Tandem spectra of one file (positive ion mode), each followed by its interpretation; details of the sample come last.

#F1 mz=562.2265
strong (>30%): 73.064 [C4H9O+] 145.085 [C7H13O3+] 149.023 [C8H5O3+]
medium (5-30%): 87.044 [C4H7O2+] 163.039 [C9H7O3+] 189.054 [C11H9O3+] 217.085 [C13H13O3+] 221.081 [C12H13O4+] 235.096 [C13H15O4+] 383.110 [C21H19O7+] 401.121 [C21H21O8+] 441.151
weak (<5%): 210.134 432.169
What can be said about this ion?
C28H36NO11+; most likely C28H32O11 as [M+NH4]+. No structure assigned. (p = 0.99). Retention 18.4 min.

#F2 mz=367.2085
strong (>30%): 255.084 [C10H16NaO6+] 367.209 [precursor]
medium (5-30%): 139.000 [C4H4NaO4+] 139.073 [C6H12NaO2+] 157.083 [C6H14NaO3+] 251.125 [C12H20NaO4+] 256.087
weak (<5%): 252.129
Annotation?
C18H32NaO6+; most likely C18H32O6 as [M+Na]+. No structure assigned. Class: Fatty Acyls. (p = 1.00). Retention 18.3 min.

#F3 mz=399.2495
strong (>30%): 57.070 [C4H9+] 83.085 [C6H11+] 98.984 [H4O4P+] 101.096 [C6H13O+] 143.010 [C2H8O5P+] 199.073 [C6H16O5P+]
medium (5-30%): 55.054 [C4H7+] 59.049 [C3H7O+] 124.999 [C2H6O4P+] 142.122 200.076
weak (<5%): 102.099 243.100 299.162 [C12H28O6P+]
What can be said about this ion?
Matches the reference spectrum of Tri(butoxyethyl)phosphate. Formula C18H39O7P, ion [M+H]+, structure CCCCOCCOP(=O)(OCCOCCCC)OCCOCCCC. Belongs to Organic phosphoric acids and derivatives. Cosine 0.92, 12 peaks. Retention 18.8 min.

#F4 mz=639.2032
strong (>30%): 539.151 [C26H28NaO11+] 639.203 [precursor]
medium (5-30%): 149.023 [C8H5O3+] 171.005 217.086 [C13H13O3+] 257.078 [C13H14NaO4+] 283.081 [C13H15O7+] 305.063 [C13H14NaO7+] 335.149 351.142 [C18H23O7+] 373.124 [C18H22NaO7+] 523.160 540.157 567.219
Best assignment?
C31H36NaO13+; most likely C31H36O13 as [M+Na]+. No structure assigned. (p = 0.94). Retention 18.4 min.

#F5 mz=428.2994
strong (>30%): 71.085 [C5H11+] 87.044 [C4H7O2+] 103.038 [C4H7O3+] 121.064 [C8H9O+] 135.080 [C9H11O+]
medium (5-30%): 85.101 [C6H13+] 133.064 [C9H9O+] 149.096 [C10H13O+] 153.090 [C9H13O2+] 159.080 [C11H11O+] 161.095 [C11H13O+] 165.091 [C10H13O2+] 179.106 [C11H15O2+] 221.117 [C13H17O3+]
Best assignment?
Composition C23H42NO6+; not identified further. (p = 0.96). Retention 19.5 min.

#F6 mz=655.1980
strong (>30%): 217.086 [C13H13O3+] 351.143 [C18H23O7+] 655.198 [precursor]
medium (5-30%): 117.055 [C5H9O3+] 149.023 [C8H5O3+] 163.038 [C9H7O3+] 193.050 207.066 283.081 [C13H15O7+] 305.063 [C13H14NaO7+] 352.146 373.125 [C18H22NaO7+] 539.152 540.154
Identity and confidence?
C31H36NaO14+; most likely C31H36O14 as [M+Na]+. No structure assigned. (p = 0.96). Retention 18.5 min.

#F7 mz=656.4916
strong (>30%): 57.033 [C3H5O+] 59.049 [C3H7O+] 99.080 [C6H11O+] 115.075 [C6H11O2+] 157.122 [C9H17O2+]
medium (5-30%): 81.070 [C6H9+] 97.064 [C6H9O+] 101.095 [C6H13O+] 117.091 [C6H13O2+] 149.022 [C8H5O3+] 204.017 367.106 397.250 577.388
What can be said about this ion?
C33H70NO11+; most likely C33H66O11 as [M+NH4]+. No structure assigned. Class: Organooxygen compounds. (p = 0.93). Retention 19.0 min.
Structure candidates for C33H66O11 [M+NH4]+, most likely first: 10% C=CCOCC(C)OCC(C)OCC(C)OCC(C)OCC(C)OCC(C)OCC(C)OCC(C)OCC(C)OCC(C)O (in silico) | 8% C=CCOC(C)COC(C)COC(C)COC(C)COC(C)COC(C)COC(C)COC(C)COC(C)COC(C)CO (in silico) | 3% CCC(C)(C)C(=O)OCC(C)OCC(C)OCC(C)OCC(C)OCC(C)OCC(C)OCC(C)OCC(C)OCC(C)O | 3% C=CCOCCCOCCCOCCCOCCCOCCCOCCCOCCCOCCCOCCCOCC(C)O | 76% other

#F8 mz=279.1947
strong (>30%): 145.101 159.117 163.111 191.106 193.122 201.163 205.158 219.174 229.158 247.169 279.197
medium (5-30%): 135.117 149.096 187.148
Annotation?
Not annotated. Retention 18.0 min.

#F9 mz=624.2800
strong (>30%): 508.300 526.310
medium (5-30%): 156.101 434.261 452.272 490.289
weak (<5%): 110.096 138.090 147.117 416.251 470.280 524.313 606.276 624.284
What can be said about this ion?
No annotation. Retention 18.1 min.

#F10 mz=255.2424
strong (>30%): 130.159 [C8H20N+]
medium (5-30%): 156.138 [C9H18NO+ loss of C6H13N] 255.243 [precursor]
weak (<5%): 57.070 74.096 83.085 100.075 131.162 173.165
Identity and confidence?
C15H31N2O+; most likely C15H30N2O as [M+H]+. No structure assigned. Class: Organic carbonic acids and derivatives. (p = 0.99). Retention 18.5 min.
Structure candidates for C15H30N2O [M+H]+, most likely first: 32% 1,1-dibutyl-3-cyclohexylurea, CCCCN(CCCC)C(=O)NC1CCCCC1 | 17% 3-cyclohexyl-1,1-bis(2-methylpropyl)urea, CC(C)CN(CC(C)C)C(=O)NC1CCCCC1 | 51% other

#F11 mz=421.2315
strong (>30%): 146.982 [C2H5NaO4P+] 221.055 [C6H15NaO5P+] 321.143 [C12H27NaO6P+] 421.232 [precursor]
medium (5-30%): 141.088 [C6H14NaO2+] 203.044 [C6H13NaO4P+] 322.147
weak (<5%): 120.966 147.985 164.992 204.047 222.058 241.178 247.070
Identity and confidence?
C18H39NaO7P+; most likely C18H39O7P as [M+Na]+. No structure assigned. Class: Organic phosphoric acids and derivatives. (p = 1.00). Retention 18.9 min.
Structure candidates for C18H39O7P [M+Na]+, most likely first: 17% Tri(butoxyethyl)phosphate, CCCCOCCOP(=O)(OCCOCCCC)OCCOCCCC | 83% other

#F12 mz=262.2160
strong (>30%): 220.169 [C14H22NO+ loss of C3H6]
medium (5-30%): 94.065 [C6H8N+] 136.112 [C9H14N+] 262.216 [precursor]
weak (<5%): 57.070
Best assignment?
C17H28NO+; most likely C17H27NO as [M+H]+. No structure assigned. (p = 1.00). Retention 19.4 min.
Structure candidates for C17H27NO [M+H]+, most likely first: 34% N-(4-propan-2-ylphenyl)octanamide, CCCCCCCC(=O)Nc1ccc(C(C)C)cc1 | 5% N-(2-propan-2-ylphenyl)octanamide, CCCCCCCC(=O)Nc1ccccc1C(C)C | 61% other

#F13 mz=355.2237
strong (>30%): 57.070 [C4H9+] 83.085 [C6H11+] 98.984 [H4O4P+] 101.096 [C6H13O+] 143.010 [C2H8O5P+] 199.072 [C6H16O5P+] 355.223 [precursor]
medium (5-30%): 55.054 [C4H7+] 109.100 [C8H13+] 125.000 [C2H6O4P+] 149.023 159.116 [C12H15+] 253.121 337.254
What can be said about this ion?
C16H36O6P+; most likely C16H35O6P as [M+H]+. No structure assigned. Class: Organic phosphoric acids and derivatives. (p = 0.92). Retention 18.7 min.
Structure candidates for C16H35O6P [M+H]+, most likely first: 22% CCCCOCCOP(=O)(OCCCC)OCCOCCCC (in silico) | 78% other

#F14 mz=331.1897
strong (>30%): 149.059 [C9H9O2+] 271.169 [C18H23O2+ loss of C2H4O2]
medium (5-30%): 121.101 [C9H13+] 149.096 [C10H13O+] 177.090 [C11H13O2+] 191.106 [C12H15O2+] 229.158 [C16H21O+]
weak (<5%): 173.096 187.112 189.127 [C13H17O+] 192.114 213.127 [C15H17O+] 215.106 [C14H15O2+] 229.121
What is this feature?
Composition C20H27O4+; not identified further. (p = 1.00). Retention 18.7 min.

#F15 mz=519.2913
strong (>30%): 429.259 [C24H38NaO5+ loss of C3H6O3] 501.280 [C27H42NaO7+ loss of H2O] 519.294 [precursor]
medium (5-30%): 135.080 [C9H11O+] 149.024 [C8H5O3+] 173.096 [C12H13O+] 174.099 234.111 235.113 291.121 [C16H19O5+] 303.155 [C16H24NaO4+] 375.177 [C19H28NaO6+] 393.188 [C19H30NaO7+] 411.247
Identity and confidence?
C27H44NaO8+; most likely C27H44O8 as [M+Na]+. No structure assigned. (p = 0.90). Retention 18.4 min.

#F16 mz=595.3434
strong (>30%): 595.344 [precursor]
medium (5-30%): 537.339 [C28H50NaO8+ loss of C2H2O2]
weak (<5%): 155.068 [C6H12NaO3+] 185.042 [C6H10NaO5+] 257.099 [C10H18NaO6+] 345.151 [C14H26NaO8+] 483.221 538.343
Annotation?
C30H52NaO10+; most likely C30H52O10 as [M+Na]+. No structure assigned. (p = 0.98). Retention 18.8 min.
Structure candidates for C30H52O10 [M+Na]+, most likely first: 34% CCCCCCCCc1ccc(OCCOCCOCCOCCOCCOCCOCCOCC(=O)O)cc1 | 10% CC(C)(C)CC(C)(C)c1ccc(OCCOCCOCCOCCOCCOCCOCCOCC(=O)O)cc1 (in silico) | 56% other

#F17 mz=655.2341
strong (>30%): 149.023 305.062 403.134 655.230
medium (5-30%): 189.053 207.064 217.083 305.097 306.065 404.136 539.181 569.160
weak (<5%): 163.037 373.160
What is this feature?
Not annotated. Retention 18.2 min.

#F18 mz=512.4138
strong (>30%): 89.059 [C4H9O2+] 117.054 [C5H9O3+] 133.085 [C6H13O3+]
medium (5-30%): 71.085 [C5H11+] 85.101 [C6H13+] 107.070 [C4H11O3+] 177.111 [C8H17O4+]
weak (<5%): 57.069 59.049 87.044 151.097 161.080 283.175 327.201
What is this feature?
C26H58NO8+; most likely C26H54O8 as [M+NH4]+. No structure assigned. Class: Organooxygen compounds. (p = 0.92). Retention 19.1 min.
Structure candidates for C26H54O8 [M+NH4]+, most likely first: 32% Dodecylheptaglycol, CCCCCCCCCCCCOCCOCCOCCOCCOCCOCCOCCO | 4% CCCCCCCCCCC(C)OCCOCCOCCOCCOCCOCCOCCO (in silico) | 64% other

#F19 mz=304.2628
strong (>30%): 220.169 [C14H22NO+ loss of C6H12] 262.216 [C17H28NO+ loss of C3H6]
medium (5-30%): 94.065 [C6H8N+] 221.173 263.219
weak (<5%): 136.112 [C9H14N+] 304.263 [precursor]
Best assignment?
C20H34NO+; most likely C20H33NO as [M+H]+. No structure assigned. Class: Benzene and substituted derivatives. (p = 0.99). Retention 19.4 min.
Structure candidates for C20H33NO [M+H]+, most likely first: 16% CCCCCCCC(=O)Nc1c(C(C)C)cccc1C(C)C (in silico) | 84% other

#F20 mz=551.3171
strong (>30%): 321.203 [C17H30NaO4+] 425.214 [C20H34NaO8+] 461.286 [C25H42NaO6+ loss of C3H6O3] 551.318 [precursor]
medium (5-30%): 195.099 [C9H16NaO3+] 253.104 [C11H18NaO5+] 303.192 [C17H28NaO3+] 335.182 [C17H28NaO5+] 407.203 [C20H32NaO7+] 443.275 [C25H40NaO5+] 447.231 519.293 [C27H44NaO8+ loss of CH4O] 533.305 [C28H46NaO8+ loss of H2O]
weak (<5%): 429.257
What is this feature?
C28H48NaO9+; most likely C28H48O9 as [M+Na]+. No structure assigned. (p = 0.99). Retention 18.2 min.

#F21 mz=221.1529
strong (>30%): 221.153 [precursor]
medium (5-30%): 153.091 [C9H13O2+ loss of C5H8] 165.091 [C10H13O2+ loss of C4H8] 179.143 [C12H19O+ loss of C2H2O] 193.158 [C13H21O+ loss of CO] 203.143 [C14H19O+ loss of H2O] 215.049
weak (<5%): 107.085 [C8H11+] 147.080 [C10H11O+ loss of C4H10O] 163.038 197.038 201.033 206.108 211.054
Annotation?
Composition C14H21O2+; not identified further. (p = 1.00). Retention 18.9 min.

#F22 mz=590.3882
strong (>30%): 87.044 [C4H7O2+] 103.039 [C4H7O3+] 233.190 [C16H25O+] 277.216 [C18H29O2+]
medium (5-30%): 57.070 [C4H9+] 89.059 [C4H9O2+] 121.064 [C8H9O+] 131.070 [C6H11O3+] 133.086 [C6H13O3+] 135.080 [C9H11O+] 147.065 [C6H11O4+] 147.080 [C10H11O+] 165.091 [C10H13O2+] 175.096 [C8H15O4+]
What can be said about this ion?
C30H56NO10+; most likely C30H52O10 as [M+NH4]+. No structure assigned. Class: Benzene and substituted derivatives. (p = 0.98). Retention 18.8 min.
Structure candidates for C30H52O10 [M+NH4]+, most likely first: 18% CC(C)(C)CC(C)(C)c1ccc(OCCOCCOCCOCCOCCOCCOCCOCC(=O)O)cc1 (in silico) | 7% CCCCCCCCc1ccc(OCCOCCOCCOCCOCCOCCOCCOCC(=O)O)cc1 | 75% other

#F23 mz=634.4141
strong (>30%): 87.044 [C4H7O2+] 103.039 [C4H7O3+] 233.189 [C16H25O+] 277.216 [C18H29O2+]
medium (5-30%): 57.070 [C4H9+] 89.059 [C4H9O2+] 121.064 [C8H9O+] 131.070 [C6H11O3+] 133.086 [C6H13O3+] 135.080 [C9H11O+] 147.064 [C6H11O4+] 147.080 [C10H11O+] 149.096 [C10H13O+] 165.091 [C10H13O2+]
What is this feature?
C32H60NO11+; most likely C32H56O11 as [M+NH4]+. No structure assigned. Class: Benzene and substituted derivatives. (p = 0.99). Retention 18.8 min.
Structure candidates for C32H56O11 [M+NH4]+, most likely first: 9% CC(C)(C)CC(C)(C)c1ccc(OCCOCCOCCOCCOCCOCCOCCOCCOCC(=O)O)cc1 (in silico) | 6% CCCCCCCCc1ccccc1OCCOCCOCCOCCOCCOCCOCCOCCOCC(=O)O | 3% CCCCCCCCc1ccc(OCCOCCOCCOCCOCCOCCOCCOCCOCC(=O)O)cc1 | 82% other

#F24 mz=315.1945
strong (>30%): 187.111 [C13H15O+] 315.196 [precursor]
medium (5-30%): 199.111 [C14H15O+] 213.127 [C15H17O+] 227.143 [C16H19O+ loss of C4H8O2] 269.189 [C19H25O+ loss of CH2O2]
weak (<5%): 131.085 [C10H11+] 145.064 [C10H9O+] 147.080 [C10H11O+] 171.080 [C12H11O+] 209.132 [C16H17+] 227.177 251.179 [C19H23+ loss of CH2O2 + H2O] 273.147 [C17H21O3+ loss of C3H6]
Annotation?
Neutral formula C20H26O3 ([M+H]+); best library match 1,4a-dimethyl-9-oxo-7-propan-2-yl-3,4,10,10a-tetrahydro-2H-phenanthrene-1-carboxylic acid, SMILES CC(C)c1ccc2c(c1)C(=O)CC1C(C)(C(=O)O)CCCC21C. (Lipids and lipid-like molecules > Prenol lipids). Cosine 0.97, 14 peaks. Retention 18.0 min.

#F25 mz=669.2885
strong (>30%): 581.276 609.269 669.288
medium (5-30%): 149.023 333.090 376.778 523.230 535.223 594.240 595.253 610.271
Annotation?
Unassigned. Retention 19.1 min.

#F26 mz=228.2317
strong (>30%): 228.232 [precursor]
medium (5-30%): 88.075 [C4H10NO+]
weak (<5%): 57.070 [C4H9+] 71.085 [C5H11+] 74.060 [C3H8NO+] 102.091 [C5H12NO+] 116.107 [C6H14NO+]
What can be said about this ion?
[M+H]+ of C14H29NO: Tetradecanamide, CCCCCCCCCCCCCC(N)=O, or an isomer much like it. Class: Fatty Acyls. (p = 0.91). Retention 19.3 min.
Structure candidates for C14H29NO [M+H]+, most likely first: 91% Tetradecanamide, CCCCCCCCCCCCCC(N)=O | 9% other

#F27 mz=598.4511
strong (>30%): 57.033 [C3H5O+] 59.049 [C3H7O+] 99.080 [C6H11O+] 115.075 [C6H11O2+] 157.122 [C9H17O2+]
medium (5-30%): 75.044 [C3H7O2+] 81.070 [C6H9+] 97.064 [C6H9O+] 117.091 [C6H13O2+] 512.201
weak (<5%): 79.054 [C6H7+] 101.096 [C6H13O+] 213.127 350.749
Best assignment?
C30H64NO10+; most likely C30H60O10 as [M+NH4]+. No structure assigned. Class: Organooxygen compounds. (p = 0.94). Retention 18.5 min.
Structure candidates for C30H60O10 [M+NH4]+, most likely first: 18% C=CCOCC(C)OCC(C)OCC(C)OCC(C)OCC(C)OCC(C)OCC(C)OCC(C)OCC(C)O (in silico) | 5% C=CCOC(C)COC(C)COC(C)COC(C)COC(C)COC(C)COC(C)COC(C)COC(C)CO (in silico) | 77% other

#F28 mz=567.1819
strong (>30%): 423.105 [C21H20NaO8+] 567.182 [precursor]
medium (5-30%): 73.064 [C4H9O+] 145.085 [C7H13O3+] 149.023 [C8H5O3+] 167.068 [C7H12NaO3+] 171.005 235.096 [C13H15O4+] 257.078 [C13H14NaO4+] 333.094 [C15H18NaO7+] 401.157 [C20H26NaO7+] 424.108
weak (<5%): 305.156 531.326
Which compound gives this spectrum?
C28H32NaO11+; most likely C28H32O11 as [M+Na]+. No structure assigned. Class: Benzene and substituted derivatives. (p = 0.95). Retention 18.4 min.

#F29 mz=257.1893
strong (>30%): 135.116 [C10H15+] 161.132 [C12H17+ loss of C6H8O] 173.132 [C13H17+ loss of C5H8O] 215.179 [C16H23+ loss of C2H2O] 257.189 [precursor]
medium (5-30%): 95.085 [C7H11+] 123.080 [C8H11O+] 131.085 [C10H11+] 145.101 [C11H13+] 159.116 [C12H15+ loss of C6H10O] 162.140 [C12H18+•] 171.116 [C13H15+ loss of C5H10O] 187.148 [C14H19+ loss of C4H6O] 201.127 [C14H17O+ loss of C4H8]
Annotation?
Composition C18H25O+; not identified further. (p = 1.00). Retention 19.4 min.

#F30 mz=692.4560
strong (>30%): 117.054 [C5H9O3+]
medium (5-30%): 59.049 [C3H7O+] 87.044 [C4H7O2+] 89.059 [C4H9O2+] 121.064 [C8H9O+] 147.080 [C10H11O+] 161.081 [C7H13O4+] 165.090 [C10H13O2+] 233.189 [C16H25O+] 277.215 [C18H29O2+]
weak (<5%): 57.070 [C4H9+] 133.085 135.080 149.095 [C10H13O+]
What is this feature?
C35H66NO12+; most likely C35H62O12 as [M+NH4]+. No structure assigned. Class: Benzene and substituted derivatives. (p = 1.00). Retention 19.5 min.
Structure candidates for C35H62O12 [M+NH4]+, most likely first: 20% COC(=O)COCCOCCOCCOCCOCCOCCOCCOCCOCCOc1ccc(C(C)(C)CC(C)(C)C)cc1 (in silico) | 6% CCCCCCCCc1ccc(OCCOCCOCCOCCOCCOCCOCCOCCOCCOCC(=O)OC)cc1 | 74% other

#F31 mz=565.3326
strong (>30%): 335.218 [C18H32NaO4+] 565.333 [precursor]
medium (5-30%): 303.192 [C17H28NaO3+] 336.222 475.302 [C26H44NaO6+ loss of C3H6O3] 507.328 [C27H48NaO7+ loss of C2H2O2]
weak (<5%): 253.104 [C11H18NaO5+] 357.201 443.275 [C25H40NaO5+] 447.235 [C23H36NaO7+] 476.305 479.224 [C23H36NaO9+ loss of C6H14] 508.330 533.307 [C28H46NaO8+ loss of CH4O]
What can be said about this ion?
C29H50NaO9+; most likely C29H50O9 as [M+Na]+. No structure assigned. (p = 0.96). Retention 19.4 min.

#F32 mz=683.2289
strong (>30%): 539.151 [C26H28NaO11+]
medium (5-30%): 73.064 [C4H9O+] 149.022 [C8H5O3+] 163.038 [C9H7O3+] 186.222 217.086 [C13H13O3+] 257.078 [C13H14NaO4+] 305.061 351.145 373.124 [C18H22NaO7+] 540.153 683.228 [precursor]
weak (<5%): 379.173 [C18H28NaO7+] 567.177
Best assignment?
C33H40NaO14+; most likely C33H40O14 as [M+Na]+. No structure assigned. (p = 0.95). Retention 19.3 min.

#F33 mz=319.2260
strong (>30%): 255.210 [C19H27+ loss of CH2O2 + H2O] 273.221 [C19H29O+ loss of CH2O2] 319.227 [precursor]
medium (5-30%): 109.101 [C8H13+] 139.075 [C8H11O2+] 147.117 [C11H15+] 149.096 [C10H13O+] 165.127 [C11H17O+] 191.143 [C13H19O+] 217.158 [C15H21O+] 245.226 [C18H29+ loss of C2H2O3] 301.216 [C20H29O2+ loss of H2O]
weak (<5%): 195.101 [C11H15O3+] 203.142 [C14H19O+]
Which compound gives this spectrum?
C20H31O3+; most likely C20H30O3 as [M+H]+. No structure assigned. Class: Prenol lipids. (p = 0.95). Retention 18.6 min.

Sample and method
Source given for the study: environmental samples
Mass spectrometer: Q Exactive
Preparation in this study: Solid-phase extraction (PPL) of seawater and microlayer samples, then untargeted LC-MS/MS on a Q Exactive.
Sample: material: dissolved organic matter; extract: solid-phase extraction (PPL); setting: seaspray mesocosm
Title: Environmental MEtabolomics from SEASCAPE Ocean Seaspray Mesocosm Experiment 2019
